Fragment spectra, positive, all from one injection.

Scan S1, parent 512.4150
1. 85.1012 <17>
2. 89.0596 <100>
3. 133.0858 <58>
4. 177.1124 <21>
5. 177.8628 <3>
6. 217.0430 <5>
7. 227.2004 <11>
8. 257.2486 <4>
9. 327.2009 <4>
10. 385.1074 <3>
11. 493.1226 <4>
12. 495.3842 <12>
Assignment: Ion C26H58NO8+, likely [M+NH4]+ of C26H54O8; structure open. Class: Organooxygen compounds. Confidence 0.97. It comes off at 313 s.
Fragment ions: 85.1012 C6H13+ | 89.0596 C4H9O2+ | 133.0858 C6H13O3+ | 177.1124 C8H17O4+ | 227.2004 C14H27O2+
Possible structures for C26H54O8 [M+NH4]+ (probability): Dodecylheptaglycol, CCCCCCCCCCCCOCCOCCOCCOCCOCCOCCOCCO, p=53% | something else, p=47%

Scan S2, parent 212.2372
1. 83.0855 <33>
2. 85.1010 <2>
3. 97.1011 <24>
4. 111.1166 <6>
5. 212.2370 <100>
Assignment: The ion is C14H30N+. Confidence 1.00. It comes off at 284 s.
Fragment ions: 83.0855 C6H11+ loss of C8H19N | 85.1010 C6H13+ loss of C8H17N | 97.1011 C7H13+ loss of C7H17N | 111.1166 C8H15+ loss of C6H15N | 212.2370 C14H30N+ precursor

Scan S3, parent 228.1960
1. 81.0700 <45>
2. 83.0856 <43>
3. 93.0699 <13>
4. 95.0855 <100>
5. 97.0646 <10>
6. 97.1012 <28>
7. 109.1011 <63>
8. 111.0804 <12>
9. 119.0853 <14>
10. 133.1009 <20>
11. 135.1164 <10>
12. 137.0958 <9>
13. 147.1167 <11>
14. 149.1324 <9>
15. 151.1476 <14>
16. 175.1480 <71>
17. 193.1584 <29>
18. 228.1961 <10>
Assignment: The ion is C13H26NO2+. Class: Fatty Acyls. Confidence 1.00. It comes off at 249 s.
Fragment ions: 81.0700 C6H9+ loss of C7H17NO2 | 83.0856 C6H11+ loss of C7H15NO2 | 93.0699 C7H9+ loss of C6H17NO2 | 95.0855 C7H11+ loss of C6H15NO2 | 97.0646 C6H9O+ loss of C7H17NO | 97.1012 C7H13+ loss of C6H13NO2 | 109.1011 C8H13+ loss of C5H13NO2 | 111.0804 C7H11O+ loss of C6H15NO | 119.0853 C9H11+ loss of C4H15NO2 | 133.1009 C10H13+ loss of C3H13NO2 | 135.1164 C10H15+ loss of C3H11NO2 | 147.1167 C11H15+ loss of C2H11NO2 | 149.1324 C11H17+ loss of C2H9NO2 | 151.1476 C11H19+ loss of C2H7NO2 | 175.1480 C13H19+ loss of 2 H2O + NH3 | 193.1584 C13H21O+ loss of H2O + NH3 | 228.1961 C13H26NO2+ precursor

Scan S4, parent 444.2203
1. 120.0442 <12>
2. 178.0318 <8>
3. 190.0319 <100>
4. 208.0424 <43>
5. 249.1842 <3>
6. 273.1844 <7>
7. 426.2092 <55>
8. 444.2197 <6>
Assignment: Ion C25H34NO4S+, likely [M+H]+ of C25H33NO4S; structure open. Confidence 0.97. It comes off at 317 s.
Fragment ions: 120.0442 C7H6NO+ | 178.0318 C9H8NOS+ | 190.0319 C10H8NOS+ | 208.0424 C10H10NO2S+ | 273.1844 C18H25O2+ loss of C7H9NO2S | 426.2092 C25H32NO3S+ loss of H2O | 444.2197 C25H34NO4S+ precursor

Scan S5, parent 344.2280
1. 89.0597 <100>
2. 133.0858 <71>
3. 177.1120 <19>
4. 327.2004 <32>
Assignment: [M+NH4]+ of C14H30O8: heptaethylene glycol, OCCOCCOCCOCCOCCOCCOCCO. Class: Organooxygen compounds. Confidence 0.96. It comes off at 103 s.
Fragment ions: 89.0597 C4H9O2+ (*CCOCCO) | 133.0858 C6H13O3+ (*CCOCCOCCO) | 177.1120 C8H17O4+ (*CCOCCOCCOCCO) | 327.2004 C14H31O8+ loss of NH3
Possible structures for C14H30O8 [M+NH4]+ (probability): heptaethylene glycol, OCCOCCOCCOCCOCCOCCOCCO, p=96% | something else, p=4%

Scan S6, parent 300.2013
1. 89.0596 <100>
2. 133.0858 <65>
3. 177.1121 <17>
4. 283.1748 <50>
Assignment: [M+NH4]+ of C12H26O7: Hexaethylene glycol, OCCOCCOCCOCCOCCOCCO. Class: Organooxygen compounds. Confidence 0.94. It comes off at 96 s.
Fragment ions: 89.0596 C4H9O2+ (*CCOCCO) | 133.0858 C6H13O3+ (*CCOCCOCCO) | 283.1748 C12H27O7+ loss of NH3
Possible structures for C12H26O7 [M+NH4]+ (probability): Hexaethylene glycol, OCCOCCOCCOCCOCCOCCO, p=94% | something else, p=6%

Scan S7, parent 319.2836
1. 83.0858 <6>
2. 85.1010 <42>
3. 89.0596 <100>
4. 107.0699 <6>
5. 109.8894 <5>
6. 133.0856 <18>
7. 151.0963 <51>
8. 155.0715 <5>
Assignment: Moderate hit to Triethylene Glycol Monododecyl Ether, CCCCCCCCCCCCOCCOCCOCCO; C18H38O4 as [M+H]+. The formula is firmer than the structure. The spectrum does not place double bonds or branches. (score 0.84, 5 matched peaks). It comes off at 323 s.
Fragment ions: 85.1010 C6H13+ | 107.0699 C4H11O3+ | 151.0963 C6H15O4+ loss of C12H24

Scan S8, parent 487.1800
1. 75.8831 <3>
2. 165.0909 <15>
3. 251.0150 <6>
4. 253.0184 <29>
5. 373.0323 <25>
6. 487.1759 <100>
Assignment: No annotation. It comes off at 309 s.

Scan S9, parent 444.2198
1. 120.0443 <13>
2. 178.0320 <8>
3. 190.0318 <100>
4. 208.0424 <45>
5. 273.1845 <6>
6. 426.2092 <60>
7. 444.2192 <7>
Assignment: Ion C25H34NO4S+, likely [M+H]+ of C25H33NO4S; structure open. Confidence 0.97. It comes off at 328 s.
Fragment ions: 120.0443 C7H6NO+ | 178.0320 C9H8NOS+ | 190.0318 C10H8NOS+ | 208.0424 C10H10NO2S+ | 273.1845 C18H25O2+ loss of C7H9NO2S | 426.2092 C25H32NO3S+ loss of H2O | 444.2192 C25H34NO4S+ precursor

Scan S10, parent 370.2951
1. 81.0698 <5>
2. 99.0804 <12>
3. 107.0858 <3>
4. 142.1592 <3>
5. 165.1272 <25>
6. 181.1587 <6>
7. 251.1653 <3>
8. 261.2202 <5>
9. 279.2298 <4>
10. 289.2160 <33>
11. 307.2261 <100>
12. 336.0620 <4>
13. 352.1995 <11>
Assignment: The ion is C21H40NO4+. Confidence 0.99. It comes off at 307 s.
Fragment ions: 81.0698 C6H9+ | 99.0804 C6H11O+ | 165.1272 C11H17O+ | 181.1587 C12H21O+ loss of C9H19NO3 | 261.2202 C18H29O+ loss of C3H11NO3 | 289.2160 C19H29O2+ loss of C2H11NO2 | 307.2261 C19H31O3+ loss of C2H9NO

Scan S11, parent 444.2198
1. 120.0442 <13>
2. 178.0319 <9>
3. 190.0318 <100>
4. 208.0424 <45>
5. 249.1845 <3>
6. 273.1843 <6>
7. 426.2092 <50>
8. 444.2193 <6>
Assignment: Ion C25H34NO4S+, likely [M+H]+ of C25H33NO4S; structure open. Confidence 0.97. It comes off at 323 s.
Fragment ions: 120.0442 C7H6NO+ | 178.0319 C9H8NOS+ | 190.0318 C10H8NOS+ | 208.0424 C10H10NO2S+ | 273.1843 C18H25O2+ loss of C7H9NO2S | 426.2092 C25H32NO3S+ loss of H2O | 444.2193 C25H34NO4S+ precursor

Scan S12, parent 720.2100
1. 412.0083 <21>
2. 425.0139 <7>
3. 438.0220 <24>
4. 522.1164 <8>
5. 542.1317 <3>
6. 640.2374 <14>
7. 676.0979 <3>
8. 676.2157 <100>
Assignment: Not annotated. It comes off at 348 s.

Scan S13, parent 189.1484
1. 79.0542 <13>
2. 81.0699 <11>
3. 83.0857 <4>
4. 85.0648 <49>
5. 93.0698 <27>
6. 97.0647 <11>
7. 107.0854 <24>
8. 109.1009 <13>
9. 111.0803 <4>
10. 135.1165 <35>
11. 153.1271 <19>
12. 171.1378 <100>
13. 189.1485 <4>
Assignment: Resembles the [M+H]+ spectrum of gamma-Decalactone (CCCCCCC1CCC(=O)O1, m/z 171.1380); the precursor differs by +H2O. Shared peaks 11, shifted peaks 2. That gives C10H21O3+. The formula is firmer than the structure. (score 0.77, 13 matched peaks). It comes off at 118 s.
Fragment ions: 79.0542 C6H7+ loss of C4H14O3 | 81.0699 C6H9+ loss of C4H12O3 | 83.0857 C6H11+ loss of C4H10O3 | 85.0648 C5H9O+ loss of C5H12O2 | 93.0698 C7H9+ loss of C3H12O3 | 97.0647 C6H9O+ loss of C4H12O2 | 107.0854 C8H11+ loss of C2H10O3 | 109.1009 C8H13+ loss of C2H8O3 | 111.0803 C7H11O+ loss of C3H10O2 | 135.1165 C10H15+ loss of 3 H2O | 153.1271 C10H17O+ loss of 2 H2O | 171.1378 C10H19O2+ loss of H2O | 189.1485 C10H21O3+ precursor

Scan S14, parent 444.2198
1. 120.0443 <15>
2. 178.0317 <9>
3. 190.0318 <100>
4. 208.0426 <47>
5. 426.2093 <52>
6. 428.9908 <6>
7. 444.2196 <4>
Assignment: Ion C25H34NO4S+, likely [M+H]+ of C25H33NO4S; structure open. Confidence 0.97. It comes off at 300 s.
Fragment ions: 120.0443 C7H6NO+ | 178.0317 C9H8NOS+ | 190.0318 C10H8NOS+ | 208.0426 C10H10NO2S+ | 426.2093 C25H32NO3S+ loss of H2O | 444.2196 C25H34NO4S+ precursor

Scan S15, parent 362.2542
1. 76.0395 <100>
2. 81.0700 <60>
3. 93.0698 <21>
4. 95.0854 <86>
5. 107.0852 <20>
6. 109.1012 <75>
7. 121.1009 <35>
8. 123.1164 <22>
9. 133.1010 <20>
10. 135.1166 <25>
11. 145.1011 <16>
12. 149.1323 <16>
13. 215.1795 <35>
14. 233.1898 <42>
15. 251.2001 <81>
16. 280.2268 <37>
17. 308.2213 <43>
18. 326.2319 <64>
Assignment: Ion C18H36NO6+, likely [M+H]+ of C18H35NO6; structure open. Confidence 0.99. It comes off at 163 s.
Fragment ions: 76.0395 C2H6NO2+ | 81.0700 C6H9+ | 93.0698 C7H9+ | 95.0854 C7H11+ | 107.0852 C8H11+ | 109.1012 C8H13+ | 121.1009 C9H13+ | 123.1164 C9H15+ | 133.1010 C10H13+ | 135.1166 C10H15+ | 145.1011 C11H13+ | 149.1323 C11H17+ | 215.1795 C16H23+ loss of C2H13NO6 | 233.1898 C16H25O+ loss of C2H11NO5 | 251.2001 C16H27O2+ loss of C2H9NO4 | 280.2268 C17H30NO2+ loss of CH6O4 | 308.2213 C18H30NO3+ loss of 3 H2O | 326.2319 C18H32NO4+ loss of 2 H2O
Possible structures for C18H35NO6 [M+H]+ (probability): O=C(O)CNC(=O)CCCCCCCC(O)C(O)CCCCCCO (in silico), p=16% | something else, p=84%

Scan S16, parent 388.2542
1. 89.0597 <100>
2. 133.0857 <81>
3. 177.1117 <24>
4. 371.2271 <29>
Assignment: [M+NH4]+ of C16H34O9: Octaethylene glycol, OCCOCCOCCOCCOCCOCCOCCOCCO. Class: Organooxygen compounds. Confidence 0.91. It comes off at 119 s.
Fragment ions: 89.0597 C4H9O2+ (*CCOCCO) | 133.0857 C6H13O3+ (*CCOCCOCCO) | 177.1117 C8H17O4+ (*CCOCCOCCOCCO) | 371.2271 C16H35O9+ loss of NH3
Possible structures for C16H34O9 [M+NH4]+ (probability): Octaethylene glycol, OCCOCCOCCOCCOCCOCCOCCOCCO, p=91% | something else, p=9%

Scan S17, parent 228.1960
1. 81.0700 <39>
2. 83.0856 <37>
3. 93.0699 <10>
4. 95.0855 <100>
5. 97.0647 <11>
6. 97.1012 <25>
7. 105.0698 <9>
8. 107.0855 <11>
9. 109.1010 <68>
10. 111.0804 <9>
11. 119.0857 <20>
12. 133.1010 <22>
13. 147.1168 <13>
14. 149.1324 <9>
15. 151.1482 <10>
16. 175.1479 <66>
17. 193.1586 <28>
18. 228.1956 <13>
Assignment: The ion is C13H26NO2+. Class: Fatty Acyls. Confidence 1.00. It comes off at 239 s.
Fragment ions: 81.0700 C6H9+ loss of C7H17NO2 | 83.0856 C6H11+ loss of C7H15NO2 | 93.0699 C7H9+ loss of C6H17NO2 | 95.0855 C7H11+ loss of C6H15NO2 | 97.0647 C6H9O+ loss of C7H17NO | 97.1012 C7H13+ loss of C6H13NO2 | 105.0698 C8H9+ loss of C5H17NO2 | 107.0855 C8H11+ loss of C5H15NO2 | 109.1010 C8H13+ loss of C5H13NO2 | 111.0804 C7H11O+ loss of C6H15NO | 119.0857 C9H11+ loss of C4H15NO2 | 133.1010 C10H13+ loss of C3H13NO2 | 147.1168 C11H15+ loss of C2H11NO2 | 149.1324 C11H17+ loss of C2H9NO2 | 151.1482 C11H19+ loss of C2H7NO2 | 175.1479 C13H19+ loss of 2 H2O + NH3 | 193.1586 C13H21O+ loss of H2O + NH3 | 228.1956 C13H26NO2+ precursor

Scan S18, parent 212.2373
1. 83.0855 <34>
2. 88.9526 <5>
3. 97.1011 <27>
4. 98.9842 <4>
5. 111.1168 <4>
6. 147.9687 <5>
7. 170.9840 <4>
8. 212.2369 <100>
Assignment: The ion is C14H30N+. Confidence 1.00. It comes off at 306 s.
Fragment ions: 83.0855 C6H11+ loss of C8H19N | 97.1011 C7H13+ loss of C7H17N | 111.1168 C8H15+ loss of C6H15N | 212.2369 C14H30N+ precursor

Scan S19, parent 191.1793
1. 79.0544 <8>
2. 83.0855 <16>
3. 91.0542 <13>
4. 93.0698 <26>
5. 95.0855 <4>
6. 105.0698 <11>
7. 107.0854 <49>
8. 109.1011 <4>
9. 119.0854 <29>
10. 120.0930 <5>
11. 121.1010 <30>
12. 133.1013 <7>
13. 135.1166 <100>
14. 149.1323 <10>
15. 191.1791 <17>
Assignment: The ion is C14H23+. May be an in-source fragment. Confidence 1.00. It comes off at 286 s.
Fragment ions: 79.0544 C6H7+ loss of C8H16 | 83.0855 C6H11+ loss of C8H12 | 91.0542 C7H7+ loss of C7H16 | 93.0698 C7H9+ loss of C7H14 | 95.0855 C7H11+ loss of C7H12 | 105.0698 C8H9+ loss of C6H14 | 107.0854 C8H11+ loss of C6H12 | 109.1011 C8H13+ loss of C6H10 | 119.0854 C9H11+ loss of C5H12 | 121.1010 C9H13+ loss of C5H10 | 133.1013 C10H13+ loss of C4H10 | 135.1166 C10H15+ loss of C4H8 | 149.1323 C11H17+ loss of C3H6 | 191.1791 C14H23+ precursor

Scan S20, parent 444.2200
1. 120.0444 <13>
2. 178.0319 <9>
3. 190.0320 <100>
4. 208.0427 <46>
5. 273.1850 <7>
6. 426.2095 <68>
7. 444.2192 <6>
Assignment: Ion C25H34NO4S+, likely [M+H]+ of C25H33NO4S; structure open. Confidence 0.97. It comes off at 344 s.
Fragment ions: 120.0444 C7H6NO+ | 178.0319 C9H8NOS+ | 190.0320 C10H8NOS+ | 208.0427 C10H10NO2S+ | 273.1850 C18H25O2+ loss of C7H9NO2S | 426.2095 C25H32NO3S+ loss of H2O | 444.2192 C25H34NO4S+ precursor

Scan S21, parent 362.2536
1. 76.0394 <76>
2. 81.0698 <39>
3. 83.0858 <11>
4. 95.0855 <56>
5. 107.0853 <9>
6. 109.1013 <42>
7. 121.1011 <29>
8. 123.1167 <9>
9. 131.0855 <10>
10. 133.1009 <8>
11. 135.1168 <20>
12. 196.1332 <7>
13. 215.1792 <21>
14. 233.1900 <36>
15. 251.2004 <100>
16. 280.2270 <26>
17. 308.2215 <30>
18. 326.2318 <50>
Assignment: The ion is C18H36NO6+. Class: Carboxylic acids and derivatives. Confidence 1.00. It comes off at 174 s.
Fragment ions: 76.0394 C2H6NO2+ | 81.0698 C6H9+ | 83.0858 C6H11+ | 95.0855 C7H11+ | 107.0853 C8H11+ | 109.1013 C8H13+ | 121.1011 C9H13+ | 123.1167 C9H15+ | 131.0855 C10H11+ | 133.1009 C10H13+ | 135.1168 C10H15+ | 196.1332 C11H18NO2+ loss of C7H18O4 | 215.1792 C16H23+ loss of C2H13NO6 | 233.1900 C16H25O+ loss of C2H11NO5 | 251.2004 C16H27O2+ loss of C2H9NO4 | 280.2270 C17H30NO2+ loss of CH6O4 | 308.2215 C18H30NO3+ loss of 3 H2O | 326.2318 C18H32NO4+ loss of 2 H2O

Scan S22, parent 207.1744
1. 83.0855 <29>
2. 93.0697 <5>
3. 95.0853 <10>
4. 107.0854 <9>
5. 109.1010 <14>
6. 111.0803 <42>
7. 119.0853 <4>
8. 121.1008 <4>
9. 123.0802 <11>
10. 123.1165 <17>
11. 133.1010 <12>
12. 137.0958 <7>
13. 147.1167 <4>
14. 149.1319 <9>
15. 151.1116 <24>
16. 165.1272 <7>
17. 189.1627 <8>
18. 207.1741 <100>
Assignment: The ion is C14H23O+. Confidence 1.00. It comes off at 216 s.
Fragment ions: 83.0855 C6H11+ loss of C8H12O | 93.0697 C7H9+ loss of C7H14O | 95.0853 C7H11+ loss of C7H12O | 107.0854 C8H11+ loss of C6H12O | 109.1010 C8H13+ loss of C6H10O | 111.0803 C7H11O+ loss of C7H12 | 119.0853 C9H11+ loss of C5H12O | 121.1008 C9H13+ loss of C5H10O | 123.0802 C8H11O+ loss of C6H12 | 123.1165 C9H15+ loss of C5H8O | 133.1010 C10H13+ loss of C4H10O | 137.0958 C9H13O+ loss of C5H10 | 147.1167 C11H15+ loss of C3H8O | 149.1319 C11H17+ loss of C3H6O | 151.1116 C10H15O+ loss of C4H8 | 165.1272 C11H17O+ loss of C3H6 | 189.1627 C14H21+ loss of H2O | 207.1741 C14H23O+ precursor
Possible structures for C14H22O [M+H]+ (probability): CC(=O)C(C)=CC1C(C)=CCCC1(C)C, p=8% | alpha-Irone, CC(=O)C=CC1C(C)=CCC(C)C1(C)C, p=5% | something else, p=87%

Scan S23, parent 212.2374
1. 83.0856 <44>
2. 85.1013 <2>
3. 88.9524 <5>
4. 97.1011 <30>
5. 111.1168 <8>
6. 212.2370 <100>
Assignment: The ion is C14H30N+. Confidence 1.00. It comes off at 279 s.
Fragment ions: 83.0856 C6H11+ loss of C8H19N | 85.1013 C6H13+ loss of C8H17N | 97.1011 C7H13+ loss of C7H17N | 111.1168 C8H15+ loss of C6H15N | 212.2370 C14H30N+ precursor

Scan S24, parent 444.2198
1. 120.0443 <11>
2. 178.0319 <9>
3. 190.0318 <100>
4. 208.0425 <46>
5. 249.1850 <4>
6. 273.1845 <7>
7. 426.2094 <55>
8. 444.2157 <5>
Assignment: Ion C25H34NO4S+, likely [M+H]+ of C25H33NO4S; structure open. Confidence 0.97. It comes off at 311 s.
Fragment ions: 120.0443 C7H6NO+ | 178.0319 C9H8NOS+ | 190.0318 C10H8NOS+ | 208.0425 C10H10NO2S+ | 273.1845 C18H25O2+ loss of C7H9NO2S | 426.2094 C25H32NO3S+ loss of H2O | 444.2157 C25H34NO4S+ precursor

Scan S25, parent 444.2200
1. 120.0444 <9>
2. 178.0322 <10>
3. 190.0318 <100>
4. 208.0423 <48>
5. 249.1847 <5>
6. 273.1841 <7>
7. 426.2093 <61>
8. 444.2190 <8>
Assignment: Ion C25H34NO4S+, likely [M+H]+ of C25H33NO4S; structure open. Confidence 0.97. It comes off at 305 s.
Fragment ions: 120.0444 C7H6NO+ | 178.0322 C9H8NOS+ | 190.0318 C10H8NOS+ | 208.0423 C10H10NO2S+ | 249.1847 C16H25O2+ loss of C9H9NO2S | 273.1841 C18H25O2+ loss of C7H9NO2S | 426.2093 C25H32NO3S+ loss of H2O | 444.2190 C25H34NO4S+ precursor

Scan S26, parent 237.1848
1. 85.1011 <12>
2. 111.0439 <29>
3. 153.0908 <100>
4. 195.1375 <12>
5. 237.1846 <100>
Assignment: 2-n-hexyl-5-n-propylresorcinol, C15H24O2, [M+H]+, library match (level 2). SMILES CCCCCCc1c(O)cc(CCC)cc1O. It comes off at 327 s.
Fragment ions: 85.1011 C6H13+ (*CCCCCC) | 111.0439 C6H7O2+ loss of C9H18 | 153.0908 C9H13O2+ (*c1c(O)cc(CCC)cc1O) | 195.1375 C12H19O2+ loss of C3H6 | 237.1846 C15H25O2+ precursor

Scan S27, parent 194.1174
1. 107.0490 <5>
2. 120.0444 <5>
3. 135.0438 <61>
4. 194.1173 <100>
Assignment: The ion is C11H16NO2+. Confidence 0.99. It comes off at 203 s.
Fragment ions: 107.0490 C7H7O+ loss of C4H9NO | 120.0444 C7H6NO+ loss of C4H10O | 135.0438 C8H7O2+ loss of C3H9N | 194.1173 C11H16NO2+ precursor

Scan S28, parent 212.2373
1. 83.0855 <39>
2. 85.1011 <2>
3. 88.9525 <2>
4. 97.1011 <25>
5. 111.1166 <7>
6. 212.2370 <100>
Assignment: The ion is C14H30N+. Confidence 1.00. It comes off at 290 s.
Fragment ions: 83.0855 C6H11+ loss of C8H19N | 85.1011 C6H13+ loss of C8H17N | 97.1011 C7H13+ loss of C7H17N | 111.1166 C8H15+ loss of C6H15N | 212.2370 C14H30N+ precursor

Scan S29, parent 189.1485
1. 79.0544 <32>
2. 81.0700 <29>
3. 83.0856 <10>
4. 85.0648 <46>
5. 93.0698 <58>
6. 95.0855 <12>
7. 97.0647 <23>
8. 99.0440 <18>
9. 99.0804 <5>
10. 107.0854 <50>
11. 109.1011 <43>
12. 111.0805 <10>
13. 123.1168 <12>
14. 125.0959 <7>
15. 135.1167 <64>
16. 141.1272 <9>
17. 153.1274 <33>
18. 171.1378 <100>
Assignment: Level 3: related to the [M+H]+ ion of gamma-Decalactone, CCCCCCC1CCC(=O)O1, with +H2O (+18.0106 Da). 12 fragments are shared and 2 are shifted. Ion formula C10H21O3+. Treat the relationship as a lead only. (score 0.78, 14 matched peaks). It comes off at 113 s.
Fragment ions: 79.0544 C6H7+ loss of C4H14O3 | 81.0700 C6H9+ loss of C4H12O3 | 83.0856 C6H11+ loss of C4H10O3 | 85.0648 C5H9O+ loss of C5H12O2 | 93.0698 C7H9+ loss of C3H12O3 | 95.0855 C7H11+ loss of C3H10O3 | 97.0647 C6H9O+ loss of C4H12O2 | 99.0804 C6H11O+ loss of C4H10O2 | 107.0854 C8H11+ loss of C2H10O3 | 109.1011 C8H13+ loss of C2H8O3 | 111.0805 C7H11O+ loss of C3H10O2 | 125.0959 C8H13O+ loss of C2H8O2 | 135.1167 C10H15+ loss of 3 H2O | 153.1274 C10H17O+ loss of 2 H2O | 171.1378 C10H19O2+ loss of H2O

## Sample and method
Organism or sample type: Pseudomonas
Instrument: Q Exactive
Preparation in this study: Crude Pseudomonas extract fractionated by SPE (20-100%) and numbered chromatographic fractions; LC-MS/MS on a Q Exactive.
Fraction: 21
Dataset: Fractions Pseudomonas
Keywords: Bioactivity guided fractionation
MassIVE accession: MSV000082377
